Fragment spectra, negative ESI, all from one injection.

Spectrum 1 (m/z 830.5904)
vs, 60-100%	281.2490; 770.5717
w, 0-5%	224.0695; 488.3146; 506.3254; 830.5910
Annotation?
C45H85NO10P-; most likely C44H84NO8P as [M+HCOO]-. No structure assigned. Likely class: Glycerophospholipids.
Fragment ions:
  m/z 830.5910 C45H85NO10P- (precursor)
  m/z 770.5717 C43H81NO8P-
  m/z 281.2490 C18H33O2-

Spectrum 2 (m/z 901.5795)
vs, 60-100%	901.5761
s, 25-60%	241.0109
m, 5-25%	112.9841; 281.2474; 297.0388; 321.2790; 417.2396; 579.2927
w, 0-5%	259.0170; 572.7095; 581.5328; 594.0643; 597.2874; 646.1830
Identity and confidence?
Ion formula C48H86O13P-; adduct and structure open. Likely class: Glycerophospholipids.
Fragment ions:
  m/z 901.5761 C48H86O13P- (precursor)
  m/z 579.2927 C27H48O11P-
  m/z 321.2790 C21H37O2-
  m/z 297.0388 C9H14O9P-
  m/z 259.0170 C13H8O4P-
  m/z 241.0109 C6H10O8P-
